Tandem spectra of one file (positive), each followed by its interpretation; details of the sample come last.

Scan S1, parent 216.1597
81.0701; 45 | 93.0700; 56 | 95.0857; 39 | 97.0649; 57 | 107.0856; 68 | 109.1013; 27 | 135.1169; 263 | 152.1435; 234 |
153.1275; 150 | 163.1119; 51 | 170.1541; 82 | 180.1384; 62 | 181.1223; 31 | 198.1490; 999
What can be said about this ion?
C11H22NO3+; most likely C11H21NO3 as [M+H]+. No structure assigned. RT 347 s.
Fragment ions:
81.0701 C6H9+
93.0700 C7H9+
97.0649 C6H9O+
107.0856 C8H11+
135.1169 C10H15+
152.1435 C10H18N+
153.1275 C10H17O+
163.1119 C11H15O+
170.1541 C10H20NO+
180.1384 C11H18NO+
198.1490 C11H20NO2+
Candidates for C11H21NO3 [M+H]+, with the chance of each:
11-amino-11-oxoundecanoic acid, NC(=O)CCCCCCCCCC(=O)O (in silico) (0.19)
11-amino-2-oxoundecanoic acid, NCCCCCCCCCC(=O)C(=O)O (0.03)
other (0.78)

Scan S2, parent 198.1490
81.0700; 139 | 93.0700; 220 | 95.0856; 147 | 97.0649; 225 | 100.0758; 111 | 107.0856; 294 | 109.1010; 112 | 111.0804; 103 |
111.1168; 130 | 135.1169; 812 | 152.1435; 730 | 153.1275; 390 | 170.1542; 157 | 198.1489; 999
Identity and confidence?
Composition C11H20NO2+; not identified further. Co-elutes with S1, which gives this ion as a fragment: possibly formed in the source. RT 348 s.
Fragment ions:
81.0700 C6H9+
93.0700 C7H9+
95.0856 C7H11+
97.0649 C6H9O+
100.0758 C5H10NO+
107.0856 C8H11+
109.1010 C8H13+
111.0804 C7H11O+
111.1168 C8H15+
135.1169 C10H15+
152.1435 C10H18N+
153.1275 C10H17O+
170.1542 C10H20NO+
198.1489 C11H20NO2+ precursor

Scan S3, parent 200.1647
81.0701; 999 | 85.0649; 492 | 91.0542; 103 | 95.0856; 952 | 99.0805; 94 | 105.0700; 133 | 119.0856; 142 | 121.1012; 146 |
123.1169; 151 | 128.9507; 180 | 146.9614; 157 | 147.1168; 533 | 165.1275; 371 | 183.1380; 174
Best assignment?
Composition C11H22NO2+; not identified further. RT 380 s.
Fragment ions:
81.0701 C6H9+
85.0649 C5H9O+
91.0542 C7H7+
95.0856 C7H11+
99.0805 C6H11O+
105.0700 C8H9+
119.0856 C9H11+
121.1012 C9H13+
123.1169 C9H15+
147.1168 C11H15+
165.1275 C11H17O+
183.1380 C11H19O2+

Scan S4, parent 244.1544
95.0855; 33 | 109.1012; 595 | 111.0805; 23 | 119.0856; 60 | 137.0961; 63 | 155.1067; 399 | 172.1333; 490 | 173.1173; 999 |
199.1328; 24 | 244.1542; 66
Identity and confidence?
Composition C12H22NO4+; not identified further. RT 385 s.
Fragment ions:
109.1012 C8H13+
119.0856 C9H11+
137.0961 C9H13O+
155.1067 C9H15O2+
172.1333 C9H18NO2+
173.1173 C9H17O3+
244.1542 C12H22NO4+ precursor

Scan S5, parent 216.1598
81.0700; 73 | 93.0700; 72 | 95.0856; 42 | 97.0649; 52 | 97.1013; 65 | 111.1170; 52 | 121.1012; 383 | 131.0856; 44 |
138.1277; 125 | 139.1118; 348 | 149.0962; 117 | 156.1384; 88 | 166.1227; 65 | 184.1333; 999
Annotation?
C11H22NO3+; most likely C11H21NO3 as [M+H]+. No structure assigned. Class: Fatty Acyls. RT 390 s.
Fragment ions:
81.0700 C6H9+
93.0700 C7H9+
95.0856 C7H11+
97.0649 C6H9O+
97.1013 C7H13+
111.1170 C8H15+
121.1012 C9H13+
131.0856 C10H11+
138.1277 C9H16N+
139.1118 C9H15O+
149.0962 C10H13O+
156.1384 C9H18NO+
166.1227 C10H16NO+
184.1333 C10H18NO2+

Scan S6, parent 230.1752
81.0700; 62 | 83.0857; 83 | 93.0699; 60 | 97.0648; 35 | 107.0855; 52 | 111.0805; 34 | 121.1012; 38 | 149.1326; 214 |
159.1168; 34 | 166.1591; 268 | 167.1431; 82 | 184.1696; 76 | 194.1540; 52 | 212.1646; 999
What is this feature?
C12H24NO3+; most likely C12H23NO3 as [M+H]+. No structure assigned. Class: Fatty Acyls. RT 395 s.
Fragment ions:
81.0700 C6H9+
83.0857 C6H11+
93.0699 C7H9+
107.0855 C8H11+
149.1326 C11H17+
166.1591 C11H20N+
167.1431 C11H19O+
184.1696 C11H22NO+
194.1540 C12H20NO+
212.1646 C12H22NO2+
Candidates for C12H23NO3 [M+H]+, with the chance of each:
12-amino-12-oxododecanoic acid, NC(=O)CCCCCCCCCCC(=O)O (in silico) (0.21)
other (0.79)

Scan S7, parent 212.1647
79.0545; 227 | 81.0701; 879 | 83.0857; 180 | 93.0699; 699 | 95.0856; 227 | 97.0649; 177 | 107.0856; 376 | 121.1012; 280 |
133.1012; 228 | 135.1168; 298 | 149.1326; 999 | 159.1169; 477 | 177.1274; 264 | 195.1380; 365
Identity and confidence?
Composition C12H22NO2+; not identified further. RT 407 s.
Fragment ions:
79.0545 C6H7+
81.0701 C6H9+
83.0857 C6H11+
93.0699 C7H9+
95.0856 C7H11+
97.0649 C6H9O+
107.0856 C8H11+
121.1012 C9H13+
133.1012 C10H13+
135.1168 C10H15+
149.1326 C11H17+
159.1169 C12H15+
177.1274 C12H17O+
195.1380 C12H19O2+

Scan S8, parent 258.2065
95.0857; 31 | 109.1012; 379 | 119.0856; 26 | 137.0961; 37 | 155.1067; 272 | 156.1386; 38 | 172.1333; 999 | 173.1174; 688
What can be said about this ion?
Composition C14H28NO3+; not identified further. RT 426 s.
Fragment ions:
109.1012 C8H13+
155.1067 C9H15O2+
172.1333 C9H18NO2+
173.1174 C9H17O3+

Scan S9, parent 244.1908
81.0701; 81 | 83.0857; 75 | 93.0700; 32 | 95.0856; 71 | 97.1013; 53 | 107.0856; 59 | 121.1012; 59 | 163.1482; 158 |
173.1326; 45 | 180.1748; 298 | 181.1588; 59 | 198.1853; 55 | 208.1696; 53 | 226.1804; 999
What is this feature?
C13H26NO3+; most likely C13H25NO3 as [M+H]+. No structure assigned. Class: Fatty Acyls. RT 441 s.
Fragment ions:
81.0701 C6H9+
83.0857 C6H11+
95.0856 C7H11+
97.1013 C7H13+
107.0856 C8H11+
121.1012 C9H13+
163.1482 C12H19+
173.1326 C13H17+
180.1748 C12H22N+
181.1588 C12H21O+
198.1853 C12H24NO+
208.1696 C13H22NO+
226.1804 C13H24NO2+
Candidates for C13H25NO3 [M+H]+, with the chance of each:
13-amino-13-oxotridecanoic acid, NC(=O)CCCCCCCCCCCC(=O)O (in silico) (0.21)
other (0.79)

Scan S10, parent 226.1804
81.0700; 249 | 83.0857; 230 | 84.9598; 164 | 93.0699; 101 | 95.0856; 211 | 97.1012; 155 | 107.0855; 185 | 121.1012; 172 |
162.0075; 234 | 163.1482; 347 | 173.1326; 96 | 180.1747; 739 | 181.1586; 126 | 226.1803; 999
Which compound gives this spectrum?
Level 3: related to the [M+H-H2O]+ ion of Brassylic acid, O=C(O)CCCCCCCCCCCC(=O)O, with +HN -O (-0.9840 Da). Ion formula C13H24NO2+. Treat the relationship as a lead only. Co-elutes with S9, which gives this ion as a fragment: possibly formed in the source. RT 441 s.
Fragment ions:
81.0700 C6H9+
83.0857 C6H11+
93.0699 C7H9+
95.0856 C7H11+
97.1012 C7H13+
107.0855 C8H11+
121.1012 C9H13+
163.1482 C12H19+
173.1326 C13H17+
180.1747 C12H22N+
181.1586 C12H21O+
226.1803 C13H24NO2+ precursor

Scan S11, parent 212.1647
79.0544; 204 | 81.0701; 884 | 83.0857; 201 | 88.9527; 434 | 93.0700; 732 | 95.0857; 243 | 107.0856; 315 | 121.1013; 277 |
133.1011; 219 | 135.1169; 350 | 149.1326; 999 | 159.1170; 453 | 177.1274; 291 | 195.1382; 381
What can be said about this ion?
Composition C12H22NO2+; not identified further. RT 477 s.
Fragment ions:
79.0544 C6H7+
81.0701 C6H9+
83.0857 C6H11+
93.0700 C7H9+
95.0857 C7H11+
107.0856 C8H11+
121.1013 C9H13+
133.1011 C10H13+
135.1169 C10H15+
149.1326 C11H17+
159.1170 C12H15+
177.1274 C12H17O+
195.1382 C12H19O2+

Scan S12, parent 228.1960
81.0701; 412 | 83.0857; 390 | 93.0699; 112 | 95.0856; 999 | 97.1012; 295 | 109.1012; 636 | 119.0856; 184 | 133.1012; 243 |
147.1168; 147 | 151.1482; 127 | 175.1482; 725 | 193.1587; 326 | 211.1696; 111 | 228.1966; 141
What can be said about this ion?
Composition C13H26NO2+; not identified further. Class: Fatty Acyls. RT 487 s.
Fragment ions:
81.0701 C6H9+
83.0857 C6H11+
93.0699 C7H9+
95.0856 C7H11+
97.1012 C7H13+
109.1012 C8H13+
119.0856 C9H11+
133.1012 C10H13+
147.1168 C11H15+
151.1482 C11H19+
175.1482 C13H19+
193.1587 C13H21O+
211.1696 C13H23O2+
228.1966 C13H26NO2+ precursor

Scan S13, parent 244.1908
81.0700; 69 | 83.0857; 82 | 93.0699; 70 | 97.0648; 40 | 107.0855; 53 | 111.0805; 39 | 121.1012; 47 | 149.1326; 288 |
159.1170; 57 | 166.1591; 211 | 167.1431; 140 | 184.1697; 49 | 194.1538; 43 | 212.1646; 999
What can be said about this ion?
C13H26NO3+; most likely C13H25NO3 as [M+H]+. No structure assigned. Class: Fatty Acyls. RT 495 s.
Fragment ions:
81.0700 C6H9+
83.0857 C6H11+
93.0699 C7H9+
97.0648 C6H9O+
107.0855 C8H11+
121.1012 C9H13+
149.1326 C11H17+
159.1170 C12H15+
166.1591 C11H20N+
167.1431 C11H19O+
184.1697 C11H22NO+
194.1538 C12H20NO+
212.1646 C12H22NO2+

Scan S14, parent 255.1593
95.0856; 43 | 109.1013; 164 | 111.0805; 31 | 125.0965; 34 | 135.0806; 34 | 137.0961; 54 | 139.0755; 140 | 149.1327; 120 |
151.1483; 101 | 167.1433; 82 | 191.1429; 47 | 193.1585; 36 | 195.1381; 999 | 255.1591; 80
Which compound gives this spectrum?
Composition C14H23O4+; not identified further. RT 506 s.
Fragment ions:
95.0856 C7H11+
109.1013 C8H13+
137.0961 C9H13O+
139.0755 C8H11O2+
149.1327 C11H17+
151.1483 C11H19+
167.1433 C11H19O+
191.1429 C13H19O+
195.1381 C12H19O2+
255.1591 C14H23O4+ precursor

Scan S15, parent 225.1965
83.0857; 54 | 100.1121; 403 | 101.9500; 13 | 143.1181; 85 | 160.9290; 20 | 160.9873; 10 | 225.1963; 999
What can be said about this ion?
Best structure, with high confidence: Dicyclohexylurea, O=C(NC1CCCCC1)NC1CCCCC1 (C13H24N2O, [M+H]+). Class: Organic carbonic acids and derivatives. RT 508 s.
Fragment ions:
83.0857 C6H11+ (piece *C1CCCCC1)
100.1121 C6H14N+ (piece *NC1CCCCC1)
143.1181 C7H15N2O+ (piece *NC(=O)NC1CCCCC1)
225.1963 C13H25N2O+ precursor
Candidates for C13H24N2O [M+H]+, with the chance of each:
Dicyclohexylurea, O=C(NC1CCCCC1)NC1CCCCC1 (0.98)
other (0.02)

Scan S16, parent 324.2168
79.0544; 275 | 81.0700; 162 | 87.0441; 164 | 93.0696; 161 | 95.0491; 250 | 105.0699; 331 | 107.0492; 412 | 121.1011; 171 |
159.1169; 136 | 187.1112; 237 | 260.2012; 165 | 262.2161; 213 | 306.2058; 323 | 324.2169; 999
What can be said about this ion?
Composition C18H30NO4+; not identified further. RT 535 s.
Fragment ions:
79.0544 C6H7+
81.0700 C6H9+
87.0441 C4H7O2+
93.0696 C7H9+
95.0491 C6H7O+
105.0699 C8H9+
107.0492 C7H7O+
121.1011 C9H13+
159.1169 C12H15+
260.2012 C17H26NO+
262.2161 C17H28NO+
306.2058 C18H28NO3+
324.2169 C18H30NO4+ precursor

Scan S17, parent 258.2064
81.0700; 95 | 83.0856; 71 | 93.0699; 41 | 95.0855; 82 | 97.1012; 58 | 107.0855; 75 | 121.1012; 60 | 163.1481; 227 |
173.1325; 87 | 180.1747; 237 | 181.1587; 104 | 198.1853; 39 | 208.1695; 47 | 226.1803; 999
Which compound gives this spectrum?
Composition C14H28NO3+; not identified further. Class: Fatty Acyls. RT 544 s.
Fragment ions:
81.0700 C6H9+
83.0856 C6H11+
93.0699 C7H9+
95.0855 C7H11+
97.1012 C7H13+
107.0855 C8H11+
121.1012 C9H13+
163.1481 C12H19+
173.1325 C13H17+
180.1747 C12H22N+
181.1587 C12H21O+
208.1695 C13H22NO+
226.1803 C13H24NO2+

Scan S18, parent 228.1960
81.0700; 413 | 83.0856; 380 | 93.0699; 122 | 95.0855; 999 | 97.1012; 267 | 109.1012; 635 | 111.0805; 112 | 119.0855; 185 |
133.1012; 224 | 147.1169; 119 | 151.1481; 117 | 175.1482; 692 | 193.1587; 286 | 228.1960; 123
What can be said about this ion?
Composition C13H26NO2+; not identified further. Class: Fatty Acyls. RT 559 s.
Fragment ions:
81.0700 C6H9+
83.0856 C6H11+
93.0699 C7H9+
95.0855 C7H11+
97.1012 C7H13+
109.1012 C8H13+
111.0805 C7H11O+
119.0855 C9H11+
133.1012 C10H13+
147.1169 C11H15+
151.1481 C11H19+
175.1482 C13H19+
193.1587 C13H21O+
228.1960 C13H26NO2+ precursor

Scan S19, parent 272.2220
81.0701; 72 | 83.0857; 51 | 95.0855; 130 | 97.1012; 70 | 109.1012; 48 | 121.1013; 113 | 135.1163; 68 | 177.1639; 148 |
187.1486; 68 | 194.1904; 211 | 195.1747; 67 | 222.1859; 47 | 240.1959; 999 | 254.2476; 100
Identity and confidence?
Composition C15H30NO3+; not identified further. RT 577 s.
Fragment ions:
81.0701 C6H9+
83.0857 C6H11+
95.0855 C7H11+
97.1012 C7H13+
109.1012 C8H13+
121.1013 C9H13+
135.1163 C10H15+
177.1639 C13H21+
187.1486 C14H19+
194.1904 C13H24N+
195.1747 C13H23O+
222.1859 C14H24NO+
240.1959 C14H26NO2+

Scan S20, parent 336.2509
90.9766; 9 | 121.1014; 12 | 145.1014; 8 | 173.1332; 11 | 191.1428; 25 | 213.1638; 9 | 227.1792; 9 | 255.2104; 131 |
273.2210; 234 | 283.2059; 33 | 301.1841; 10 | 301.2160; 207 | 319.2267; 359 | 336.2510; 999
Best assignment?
No annotation. RT 591 s.

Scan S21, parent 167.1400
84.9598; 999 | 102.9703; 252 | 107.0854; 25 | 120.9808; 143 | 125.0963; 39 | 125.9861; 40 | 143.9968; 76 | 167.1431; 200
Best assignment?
Unknown. RT 595 s.

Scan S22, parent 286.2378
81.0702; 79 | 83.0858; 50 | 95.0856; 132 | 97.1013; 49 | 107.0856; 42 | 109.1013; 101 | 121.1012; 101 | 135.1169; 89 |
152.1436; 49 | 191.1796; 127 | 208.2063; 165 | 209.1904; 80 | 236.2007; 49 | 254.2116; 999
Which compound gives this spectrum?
C16H32NO3+; most likely C16H31NO3 as [M+H]+. No structure assigned. RT 597 s.
Fragment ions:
81.0702 C6H9+
83.0858 C6H11+
95.0856 C7H11+
97.1013 C7H13+
107.0856 C8H11+
109.1013 C8H13+
121.1012 C9H13+
135.1169 C10H15+
152.1436 C10H18N+
191.1796 C14H23+
208.2063 C14H26N+
209.1904 C14H25O+
236.2007 C15H26NO+
254.2116 C15H28NO2+

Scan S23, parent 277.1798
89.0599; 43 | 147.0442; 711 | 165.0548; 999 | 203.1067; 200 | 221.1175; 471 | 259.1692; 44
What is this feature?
Composition C17H25O3+; not identified further. Class: Cinnamic acids and derivatives. RT 601 s.
Fragment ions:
147.0442 C9H7O2+
165.0548 C9H9O3+
203.1067 C13H15O2+
221.1175 C13H17O3+
259.1692 C17H23O2+

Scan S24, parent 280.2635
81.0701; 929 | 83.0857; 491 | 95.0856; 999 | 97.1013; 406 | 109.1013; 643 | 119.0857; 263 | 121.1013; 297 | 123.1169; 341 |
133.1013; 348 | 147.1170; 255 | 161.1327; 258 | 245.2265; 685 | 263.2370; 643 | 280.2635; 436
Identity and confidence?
Composition C18H34NO+; not identified further. Class: Fatty Acyls. RT 606 s.
Fragment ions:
81.0701 C6H9+
83.0857 C6H11+
95.0856 C7H11+
97.1013 C7H13+
109.1013 C8H13+
119.0857 C9H11+
121.1013 C9H13+
123.1169 C9H15+
133.1013 C10H13+
147.1170 C11H15+
245.2265 C18H29+
263.2370 C18H31O+
280.2635 C18H34NO+ precursor

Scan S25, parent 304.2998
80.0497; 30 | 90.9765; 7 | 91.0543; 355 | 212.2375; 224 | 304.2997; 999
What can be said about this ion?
[M]+ of C21H38N: Benzododecinium, CCCCCCCCCCCC[N+](C)(C)Cc1ccccc1, or an isomer much like it. Class: Benzene and substituted derivatives. RT 608 s.
Fragment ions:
80.0497 C5H6N+
91.0543 C7H7+
212.2375 C14H30N+
304.2997 C21H38N+ precursor
Candidates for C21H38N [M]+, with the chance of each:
Benzododecinium, CCCCCCCCCCCC[N+](C)(C)Cc1ccccc1 (0.97)
other (0.03)

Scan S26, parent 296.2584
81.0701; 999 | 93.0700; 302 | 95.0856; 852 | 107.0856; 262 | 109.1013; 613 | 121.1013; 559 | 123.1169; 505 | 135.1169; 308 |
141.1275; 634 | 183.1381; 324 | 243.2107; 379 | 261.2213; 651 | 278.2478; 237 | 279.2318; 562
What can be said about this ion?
Composition C18H34NO2+; not identified further. RT 615 s.
Fragment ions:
81.0701 C6H9+
93.0700 C7H9+
95.0856 C7H11+
107.0856 C8H11+
109.1013 C8H13+
121.1013 C9H13+
123.1169 C9H15+
135.1169 C10H15+
141.1275 C9H17O+
183.1381 C11H19O2+
243.2107 C18H27+
261.2213 C18H29O+
278.2478 C18H32NO+
279.2318 C18H31O2+

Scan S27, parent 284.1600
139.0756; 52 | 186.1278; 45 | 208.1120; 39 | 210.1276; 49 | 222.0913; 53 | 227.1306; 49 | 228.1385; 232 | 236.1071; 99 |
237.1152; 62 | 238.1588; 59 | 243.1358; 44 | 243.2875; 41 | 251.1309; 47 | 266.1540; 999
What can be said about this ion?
Unassigned. RT 616 s.

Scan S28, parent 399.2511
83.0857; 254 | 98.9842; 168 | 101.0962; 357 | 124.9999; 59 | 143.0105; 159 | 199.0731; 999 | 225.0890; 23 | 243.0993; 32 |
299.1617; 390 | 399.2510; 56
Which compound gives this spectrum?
Tri(butoxyethyl)phosphate, C18H39O7P, [M+H]+, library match (level 2). SMILES CCCCOCCOP(=O)(OCCOCCCC)OCCOCCCC. Belongs to Organic acids and derivatives > Organic phosphoric acids and derivatives. RT 625 s.
Fragment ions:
83.0857 C6H11+
98.9842 H4O4P+
101.0962 C6H13O+ (piece *CCOCCCC)
124.9999 C2H6O4P+
143.0105 C2H8O5P+
199.0731 C6H16O5P+
225.0890 C8H18O5P+
243.0993 C8H20O6P+
299.1617 C12H28O6P+ (piece *OP(=O)(OCCOCCCC)OCCOCCCC)
399.2510 C18H40O7P+ precursor

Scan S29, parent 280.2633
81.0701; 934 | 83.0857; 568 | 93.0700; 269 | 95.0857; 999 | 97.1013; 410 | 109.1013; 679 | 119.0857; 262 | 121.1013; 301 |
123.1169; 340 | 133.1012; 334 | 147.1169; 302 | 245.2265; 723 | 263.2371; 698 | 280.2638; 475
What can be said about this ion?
Composition C18H34NO+; not identified further. Class: Fatty Acyls. RT 628 s.
Fragment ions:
81.0701 C6H9+
83.0857 C6H11+
93.0700 C7H9+
95.0857 C7H11+
97.1013 C7H13+
109.1013 C8H13+
119.0857 C9H11+
121.1013 C9H13+
123.1169 C9H15+
133.1012 C10H13+
147.1169 C11H15+
245.2265 C18H29+
263.2371 C18H31O+
280.2638 C18H34NO+ precursor

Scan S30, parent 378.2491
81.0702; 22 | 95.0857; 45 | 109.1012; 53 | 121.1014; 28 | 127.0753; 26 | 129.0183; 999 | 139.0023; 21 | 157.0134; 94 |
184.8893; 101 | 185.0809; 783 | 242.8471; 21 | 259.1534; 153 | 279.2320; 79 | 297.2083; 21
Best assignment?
[M+NH4]+ of C18H32O7: Tributyl citrate, CCCCOC(=O)CC(O)(CC(=O)OCCCC)C(=O)OCCCC, or an isomer much like it. Class: Carboxylic acids and derivatives. RT 633 s.
Fragment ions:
95.0857 C7H11+
109.1012 C8H13+
129.0183 C5H5O4+
157.0134 C6H5O5+
185.0809 C9H13O4+
259.1534 C13H23O5+
Candidates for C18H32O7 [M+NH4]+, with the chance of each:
Tributyl citrate, CCCCOC(=O)CC(O)(CC(=O)OCCCC)C(=O)OCCCC (0.28)
tris(2-methylpropyl) 2-hydroxypropane-1,2,3-tricarboxylate, CC(C)COC(=O)CC(O)(CC(=O)OCC(C)C)C(=O)OCC(C)C (0.05)
other (0.67)

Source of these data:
Source given for the study: environmental samples
Instrument: Q Exactive
Extract: solid-phase extraction (PPL)
Material: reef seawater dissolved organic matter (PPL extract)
Setting: coral reef, Moorea
Project: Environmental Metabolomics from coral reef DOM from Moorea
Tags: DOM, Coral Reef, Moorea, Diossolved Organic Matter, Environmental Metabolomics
